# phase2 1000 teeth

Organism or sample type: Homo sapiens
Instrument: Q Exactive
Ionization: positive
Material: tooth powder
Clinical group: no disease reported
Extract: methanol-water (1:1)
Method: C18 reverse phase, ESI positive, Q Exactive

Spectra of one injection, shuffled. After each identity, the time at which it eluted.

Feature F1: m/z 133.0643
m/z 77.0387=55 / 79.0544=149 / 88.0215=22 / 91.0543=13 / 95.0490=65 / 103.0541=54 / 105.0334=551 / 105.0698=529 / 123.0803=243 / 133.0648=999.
Ion formula C9H9O+; adduct and structure open. Retention time: 5.1 min.
Fragment ions: 77.0387 C6H5+; 79.0544 C6H7+; 95.0490 C6H7O+; 103.0541 C8H7+; 105.0334 C7H5O+; 105.0698 C8H9+; 133.0648 C9H9O+ (precursor)

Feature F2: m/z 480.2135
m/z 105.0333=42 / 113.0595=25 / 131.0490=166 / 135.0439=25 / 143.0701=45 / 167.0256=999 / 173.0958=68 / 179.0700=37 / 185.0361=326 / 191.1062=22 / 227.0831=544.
C25H35ClNO6+; most likely C25H31ClO6 as [M+NH4]+. No structure assigned. Retention time: 5.1 min.
Fragment ions: 105.0333 C7H5O+; 131.0490 C9H7O+; 143.0701 C7H11O3+; 167.0256 C9H8ClO+; 173.0958 C12H13O+; 185.0361 C9H10ClO2+; 227.0831 C12H16ClO2+
Ranked candidates for C25H31ClO6 [M+NH4]+: C=C(C)C(=O)OCC(O)COc1ccc(C(C)(C)c2ccc(OCC(O)CCl)cc2)cc1 (in silico): 0.22; not listed: 0.78

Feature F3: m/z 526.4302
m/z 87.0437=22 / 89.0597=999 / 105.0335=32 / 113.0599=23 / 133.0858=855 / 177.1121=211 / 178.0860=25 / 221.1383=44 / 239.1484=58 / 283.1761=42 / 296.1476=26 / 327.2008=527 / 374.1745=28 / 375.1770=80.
C27H60NO8+; most likely C27H56O8 as [M+NH4]+. No structure assigned. Retention time: 6.0 min.
Fragment ions: 239.1484 C10H23O6+; 283.1761 C12H27O7+; 327.2008 C14H31O8+
Ranked candidates for C27H56O8 [M+NH4]+: CCCCCCCCCCCCCOCCOCCOCCOCCOCCOCCOCCO: 0.19; CCCCCCCCCCCC(C)OCCOCCOCCOCCOCCOCCOCCO (in silico): 0.10; not listed: 0.71

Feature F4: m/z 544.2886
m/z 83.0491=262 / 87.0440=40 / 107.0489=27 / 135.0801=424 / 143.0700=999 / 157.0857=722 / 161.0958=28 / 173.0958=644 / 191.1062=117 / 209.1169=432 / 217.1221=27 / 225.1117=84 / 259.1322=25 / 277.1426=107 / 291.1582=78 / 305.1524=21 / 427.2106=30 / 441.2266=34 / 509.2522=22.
C30H42NO8+; most likely C30H38O8 as [M+NH4]+. No structure assigned. Likely class: Benzene and substituted derivatives. Retention time: 5.1 min.
Fragment ions: 83.0491 C5H7O+; 135.0801 C9H11O+; 143.0700 C7H11O3+; 157.0857 C8H13O3+; 173.0958 C12H13O+; 191.1062 C12H15O2+; 209.1169 C12H17O3+; 225.1117 C12H17O4+; 277.1426 C16H21O4+; 291.1582 C17H23O4+
Ranked candidates for C30H38O8 [M+NH4]+: C=C(C)C(=O)OCC(O)COc1ccc(C(C)(C)c2ccc(OCC(O)COC(=O)C(=C)CC)cc2)cc1 (in silico): 0.13; not listed: 0.87

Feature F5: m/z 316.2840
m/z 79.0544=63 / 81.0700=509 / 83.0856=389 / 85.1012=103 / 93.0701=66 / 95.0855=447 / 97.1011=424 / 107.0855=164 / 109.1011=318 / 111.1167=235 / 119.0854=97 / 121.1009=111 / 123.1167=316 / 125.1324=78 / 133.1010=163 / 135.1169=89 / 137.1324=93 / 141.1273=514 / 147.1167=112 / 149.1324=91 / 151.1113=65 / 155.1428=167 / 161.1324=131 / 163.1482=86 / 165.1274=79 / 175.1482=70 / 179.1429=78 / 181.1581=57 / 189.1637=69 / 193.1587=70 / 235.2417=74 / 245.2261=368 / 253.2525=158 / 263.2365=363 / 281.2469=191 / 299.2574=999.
Ion formula C18H38NO3+; adduct and structure open. Retention time: 5.8 min.
Fragment ions: 79.0544 C6H7+; 81.0700 C6H9+; 83.0856 C6H11+; 85.1012 C6H13+; 93.0701 C7H9+; 95.0855 C7H11+; 97.1011 C7H13+; 107.0855 C8H11+; 109.1011 C8H13+; 111.1167 C8H15+; 119.0854 C9H11+; 121.1009 C9H13+; 123.1167 C9H15+; 125.1324 C9H17+; 133.1010 C10H13+; 135.1169 C10H15+; 137.1324 C10H17+; 141.1273 C9H17O+; 147.1167 C11H15+; 149.1324 C11H17+; 151.1113 C10H15O+; 155.1428 C10H19O+; 161.1324 C12H17+; 163.1482 C12H19+; 165.1274 C11H17O+; 235.2417 C17H31+; 245.2261 C18H29+; 253.2525 C17H33O+; 263.2365 C18H31O+; 281.2469 C18H33O2+; 299.2574 C18H35O3+

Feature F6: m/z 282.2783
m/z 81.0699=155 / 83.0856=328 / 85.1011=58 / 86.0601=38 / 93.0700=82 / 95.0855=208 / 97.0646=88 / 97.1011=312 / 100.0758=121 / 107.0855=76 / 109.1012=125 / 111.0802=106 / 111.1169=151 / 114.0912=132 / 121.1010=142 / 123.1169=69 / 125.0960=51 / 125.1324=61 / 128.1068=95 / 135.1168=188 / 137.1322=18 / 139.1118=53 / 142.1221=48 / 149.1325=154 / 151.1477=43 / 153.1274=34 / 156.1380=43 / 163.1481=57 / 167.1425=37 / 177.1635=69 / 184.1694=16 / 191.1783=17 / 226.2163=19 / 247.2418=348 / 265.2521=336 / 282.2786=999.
[M+H]+ of FA 18:1 amide, C18H35NO; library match, given at the level the spectrum supports. Retention time: 6.3 min.
Fragment ions: 81.0699 C6H9+; 83.0856 C6H11+; 85.1011 C6H13+; 86.0601 C4H8NO+; 93.0700 C7H9+; 95.0855 C7H11+; 97.0646 C6H9O+; 97.1011 C7H13+; 100.0758 C5H10NO+; 107.0855 C8H11+; 109.1012 C8H13+; 111.0802 C7H11O+; 111.1169 C8H15+; 114.0912 C6H12NO+; 121.1010 C9H13+; 123.1169 C9H15+; 125.0960 C8H13O+; 125.1324 C9H17+; 128.1068 C7H14NO+; 135.1168 C10H15+; 137.1322 C10H17+; 139.1118 C9H15O+; 142.1221 C8H16NO+; 149.1325 C11H17+; 151.1477 C11H19+; 153.1274 C10H17O+; 156.1380 C9H18NO+; 167.1425 C11H19O+; 184.1694 C11H22NO+; 226.2163 C14H28NO+; 247.2418 C18H31+; 265.2521 C18H33O+; 282.2786 C18H36NO+ (precursor)

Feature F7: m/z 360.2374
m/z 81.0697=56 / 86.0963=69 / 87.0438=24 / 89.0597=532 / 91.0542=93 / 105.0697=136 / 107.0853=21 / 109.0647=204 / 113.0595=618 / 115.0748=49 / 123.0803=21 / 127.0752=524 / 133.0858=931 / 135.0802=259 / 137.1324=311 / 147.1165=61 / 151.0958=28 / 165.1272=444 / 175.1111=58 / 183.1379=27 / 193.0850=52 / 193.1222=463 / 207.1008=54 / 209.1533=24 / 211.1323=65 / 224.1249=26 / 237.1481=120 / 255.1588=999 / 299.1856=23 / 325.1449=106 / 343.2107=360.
Best ion formula, uncertain: C18H34NO6+. Retention time: 4.4 min.
Fragment ions: 81.0697 C6H9+; 89.0597 C4H9O2+; 91.0542 C7H7+; 105.0697 C8H9+; 109.0647 C7H9O+; 113.0595 C6H9O2+; 115.0748 C6H11O2+; 127.0752 C7H11O2+; 133.0858 C6H13O3+; 135.0802 C9H11O+; 137.1324 C10H17+; 147.1165 C11H15+; 165.1272 C11H17O+; 175.1111 C12H15O+; 193.0850 C11H13O3+; 193.1222 C12H17O2+; 211.1323 C12H19O3+; 255.1588 C14H23O4+; 343.2107 C18H31O6+

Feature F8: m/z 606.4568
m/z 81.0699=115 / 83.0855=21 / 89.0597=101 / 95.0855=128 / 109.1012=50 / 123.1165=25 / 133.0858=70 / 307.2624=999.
C32H64NO9+; most likely C32H60O9 as [M+NH4]+. No structure assigned. Retention time: 6.4 min.
Fragment ions: 81.0699 C6H9+; 95.0855 C7H11+; 109.1012 C8H13+; 307.2624 C20H35O2+
Ranked candidates for C32H60O9 [M+NH4]+: CCCCCC=CCC=CCCCCCCCC(=O)OCCOCCOCCOCCOCCOCCOCCO (in silico): 0.18; not listed: 0.82

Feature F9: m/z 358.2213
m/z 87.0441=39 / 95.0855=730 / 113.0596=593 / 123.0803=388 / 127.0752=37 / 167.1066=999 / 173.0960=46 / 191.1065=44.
C18H32NO6+; most likely C18H28O6 as [M+NH4]+. No structure assigned. Retention time: 4.9 min.
Fragment ions: 95.0855 C7H11+; 113.0596 C6H9O2+; 123.0803 C8H11O+; 167.1066 C10H15O2+; 173.0960 C12H13O+; 191.1065 C12H15O2+

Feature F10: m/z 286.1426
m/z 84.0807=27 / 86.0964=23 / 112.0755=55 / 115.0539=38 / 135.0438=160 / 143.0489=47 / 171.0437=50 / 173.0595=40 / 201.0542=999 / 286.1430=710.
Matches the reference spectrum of Piperine. Formula C17H19NO3, ion [M+H]+, structure c12cc(C=CC=CC(=O)N3CCCCC3)ccc1OCO2. Retention time: 4.3 min.
Fragment ions: 84.0807 C5H10N+ tetrahydropyridinium (piperidine type); 86.0964 C5H12N+; 112.0755 C6H10NO+; 115.0539 C9H7+; 135.0438 C8H7O2+; 143.0489 C10H7O+; 171.0437 C11H7O2+; 173.0595 C11H9O2+; 201.0542 C12H9O3+; 286.1430 C17H20NO3+ (precursor)

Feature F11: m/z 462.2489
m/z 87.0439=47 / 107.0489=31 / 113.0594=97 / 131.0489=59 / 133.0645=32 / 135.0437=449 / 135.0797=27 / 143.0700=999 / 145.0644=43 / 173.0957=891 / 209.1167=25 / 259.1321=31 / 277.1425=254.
C25H36NO7+; most likely C25H32O7 as [M+NH4]+. No structure assigned. Retention time: 4.3 min.
Fragment ions: 87.0439 C4H7O2+; 113.0594 C6H9O2+; 131.0489 C9H7O+; 135.0437 C8H7O2+; 143.0700 C7H11O3+; 145.0644 C10H9O+; 173.0957 C12H13O+; 277.1425 C16H21O4+
Ranked candidates for C25H32O7 [M+NH4]+: C=C(C)C(=O)OCC(O)COc1ccc(C(C)(C)c2ccc(OCC(O)CO)cc2)cc1 (in silico): 0.22; not listed: 0.78

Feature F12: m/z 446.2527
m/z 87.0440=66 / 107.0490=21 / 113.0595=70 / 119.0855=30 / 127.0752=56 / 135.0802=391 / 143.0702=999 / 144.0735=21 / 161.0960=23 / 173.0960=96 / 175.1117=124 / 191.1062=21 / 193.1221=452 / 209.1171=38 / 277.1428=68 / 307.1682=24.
C25H36NO6+; most likely C25H32O6 as [M+NH4]+. No structure assigned. Retention time: 4.7 min.
Fragment ions: 87.0440 C4H7O2+; 113.0595 C6H9O2+; 127.0752 C7H11O2+; 135.0802 C9H11O+; 143.0702 C7H11O3+; 173.0960 C12H13O+; 175.1117 C12H15O+; 193.1221 C12H17O2+; 277.1428 C16H21O4+
Ranked candidates for C25H32O6 [M+NH4]+: C=C(C)C(=O)OCC(O)COc1ccc(C(C)(C)c2ccc(OCC(C)O)cc2)cc1 (in silico): 0.15; C=C(C)C(=O)OCC(O)COc1ccc(C(C)(C)c2ccc(OCOCC)cc2)cc1: 0.05; CC=CC(=O)OCC(O)COc1ccc(C(C)(C)c2ccc(OCC(C)O)cc2)cc1 (in silico): 0.03; not listed: 0.77

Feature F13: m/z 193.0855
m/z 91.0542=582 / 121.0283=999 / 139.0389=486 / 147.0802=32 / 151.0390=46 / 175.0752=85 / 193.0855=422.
Ion formula C11H13O3+; adduct and structure open. Retention time: 4.5 min.
Fragment ions: 91.0542 C7H7+; 121.0283 C7H5O2+; 139.0389 C7H7O3+; 151.0390 C8H7O3+; 175.0752 C11H11O2+; 193.0855 C11H13O3+ (precursor)

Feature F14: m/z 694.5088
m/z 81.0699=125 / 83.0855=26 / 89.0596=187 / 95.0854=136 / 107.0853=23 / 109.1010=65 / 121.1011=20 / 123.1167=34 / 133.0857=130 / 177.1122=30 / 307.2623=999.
C36H72NO11+; most likely C36H68O11 as [M+NH4]+. No structure assigned. Likely class: Fatty Acyls. Retention time: 6.3 min.
Fragment ions: 81.0699 C6H9+; 89.0596 C4H9O2+; 95.0854 C7H11+; 109.1010 C8H13+; 133.0857 C6H13O3+; 307.2623 C20H35O2+
Ranked candidates for C36H68O11 [M+NH4]+: CCCCCC=CCC=CCCCCCCCC(=O)OCCOCCOCCOCCOCCOCCOCCOCCOCCO (in silico): 0.22; not listed: 0.78

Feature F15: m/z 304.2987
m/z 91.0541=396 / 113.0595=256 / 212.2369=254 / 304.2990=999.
Benzododecinium, CCCCCCCCCCCC[N+](C)(C)Cc1ccccc1 or a close isomer (C21H38N, [M]+). Retention time: 5.0 min.
Fragment ions: 91.0541 C7H7+; 212.2369 C14H30N+; 304.2990 C21H38N+ (precursor)
Ranked candidates for C21H38N [M]+: Benzododecinium, CCCCCCCCCCCC[N+](C)(C)Cc1ccccc1: 0.97; not listed: 0.03

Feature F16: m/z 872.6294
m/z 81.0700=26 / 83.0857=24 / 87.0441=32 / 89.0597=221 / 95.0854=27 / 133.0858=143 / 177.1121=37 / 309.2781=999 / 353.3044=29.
C44H90NO15+; most likely C44H86O15 as [M+NH4]+. No structure assigned. Retention time: 6.6 min.
Fragment ions: 89.0597 C4H9O2+; 133.0858 C6H13O3+; 309.2781 C20H37O2+
Ranked candidates for C44H86O15 [M+NH4]+: CCCCCCCCC=CCCCCCCCC(=O)OCCOCCOCCOCCOCCOCCOCCOCCOCCOCCOCCOCCOCCO (in silico): 0.20; not listed: 0.80

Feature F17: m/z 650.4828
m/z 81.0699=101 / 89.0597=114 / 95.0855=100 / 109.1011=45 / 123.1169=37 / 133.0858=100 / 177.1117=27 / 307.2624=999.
C34H68NO10+; most likely C34H64O10 as [M+NH4]+. No structure assigned. Retention time: 6.4 min.
Fragment ions: 81.0699 C6H9+; 95.0855 C7H11+; 109.1011 C8H13+; 307.2624 C20H35O2+
Ranked candidates for C34H64O10 [M+NH4]+: CCCCCC=CCC=CCCCCCCCC(=O)OCCOCCOCCOCCOCCOCCOCCOCCO (in silico): 0.19; not listed: 0.81
